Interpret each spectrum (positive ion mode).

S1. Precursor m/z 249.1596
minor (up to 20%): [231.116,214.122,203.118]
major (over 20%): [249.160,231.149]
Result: Ion C14H21N2O2+, likely [M+H]+ of C14H20N2O2; structure open. Confidence 0.73. tR 147 s.

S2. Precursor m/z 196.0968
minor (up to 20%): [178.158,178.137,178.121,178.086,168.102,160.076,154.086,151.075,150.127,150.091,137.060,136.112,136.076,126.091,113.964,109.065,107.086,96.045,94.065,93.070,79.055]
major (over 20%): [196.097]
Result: Composition C10H14NO3+; not identified further. Confidence 1.00. tR 161 s.

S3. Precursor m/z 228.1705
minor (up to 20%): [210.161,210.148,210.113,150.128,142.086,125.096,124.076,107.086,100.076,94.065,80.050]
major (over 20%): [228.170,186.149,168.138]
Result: Best ion formula, uncertain: C11H22N3O2+. Confidence 0.80. tR 159 s.

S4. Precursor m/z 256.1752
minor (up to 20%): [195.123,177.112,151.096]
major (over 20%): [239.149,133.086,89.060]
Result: [M+NH4]+ of C10H22O6: pentaethylene glycol, OCCOCCOCCOCCOCCO. Likely class: Organooxygen compounds. Confidence 0.91. tR 146 s.
Candidates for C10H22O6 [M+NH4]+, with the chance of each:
- pentaethylene glycol, OCCOCCOCCOCCOCCO: 0.91
- other: 0.09

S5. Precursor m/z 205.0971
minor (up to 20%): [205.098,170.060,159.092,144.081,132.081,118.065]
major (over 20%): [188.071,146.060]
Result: Neutral formula C11H12N2O2 ([M+H]+); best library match Tryptophan, SMILES NC(Cc1c[nH]c2ccccc12)C(=O)O. Could also be O=C(O)CNCc1c[nH]c2ccccc12. Compound class: Organoheterocyclic compounds > Indoles and derivatives. tR 155 s.

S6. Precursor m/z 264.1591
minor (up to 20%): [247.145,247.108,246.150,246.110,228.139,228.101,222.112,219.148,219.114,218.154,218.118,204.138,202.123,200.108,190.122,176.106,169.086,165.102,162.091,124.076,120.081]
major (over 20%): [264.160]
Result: Composition C15H22NO3+; not identified further. Confidence 0.91. tR 151 s.

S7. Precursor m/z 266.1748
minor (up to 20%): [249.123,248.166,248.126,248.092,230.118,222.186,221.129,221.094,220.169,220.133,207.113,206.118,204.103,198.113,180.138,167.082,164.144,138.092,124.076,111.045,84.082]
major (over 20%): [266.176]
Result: Composition C15H24NO3+; not identified further. Confidence 0.91. tR 148 s.

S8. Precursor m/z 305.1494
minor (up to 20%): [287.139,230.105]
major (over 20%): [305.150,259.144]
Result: Composition C16H21N2O4+; not identified further. Confidence 1.00. tR 153 s.
Candidates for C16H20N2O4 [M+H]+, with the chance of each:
- O=C1CC2OCC=C3CN4CCC5(C(=O)O)C(N1)C2C3CC45: 0.06
- CCC1=C(C=C2NC(=O)C(CCC(=O)O)=C2C)NC(=O)C1C: 0.05
- CCC1C(=O)NC(C=C2NC(=O)C(CCC(=O)O)=C2C)=C1C: 0.04
- other: 0.85

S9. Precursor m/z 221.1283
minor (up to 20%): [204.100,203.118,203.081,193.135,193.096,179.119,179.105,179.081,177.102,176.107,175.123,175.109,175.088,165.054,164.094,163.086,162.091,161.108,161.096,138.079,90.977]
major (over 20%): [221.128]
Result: Composition C12H17N2O2+; not identified further. Confidence 0.99. tR 148 s.

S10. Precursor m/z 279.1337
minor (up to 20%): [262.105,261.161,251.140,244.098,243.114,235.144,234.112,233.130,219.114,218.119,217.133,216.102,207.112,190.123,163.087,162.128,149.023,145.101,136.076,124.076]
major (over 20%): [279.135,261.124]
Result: Composition C14H19N2O4+; not identified further. Confidence 0.95. tR 147 s.

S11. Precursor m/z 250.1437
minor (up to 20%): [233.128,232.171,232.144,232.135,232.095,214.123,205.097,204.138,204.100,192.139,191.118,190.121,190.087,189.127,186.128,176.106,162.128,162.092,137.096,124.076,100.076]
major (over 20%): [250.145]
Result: Composition C14H20NO3+; not identified further. Confidence 0.98. tR 157 s.

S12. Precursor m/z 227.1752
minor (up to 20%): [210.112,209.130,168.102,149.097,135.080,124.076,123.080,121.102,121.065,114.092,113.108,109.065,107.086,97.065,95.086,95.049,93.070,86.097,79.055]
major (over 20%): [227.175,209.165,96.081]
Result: Composition C12H23N2O2+; not identified further. Confidence 1.00. tR 147 s.

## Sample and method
Source given for the study: environmental samples
Instrument: Q Exactive
Study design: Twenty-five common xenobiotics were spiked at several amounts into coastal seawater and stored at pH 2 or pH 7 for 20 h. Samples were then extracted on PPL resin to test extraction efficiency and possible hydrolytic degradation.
Time: 20 h
Treatment: xenobiotic mix spike
Setting: coastal seawater pier
Dose: 10 ng
Material: seawater extracted on PPL resin
Storage ph: 7
Project: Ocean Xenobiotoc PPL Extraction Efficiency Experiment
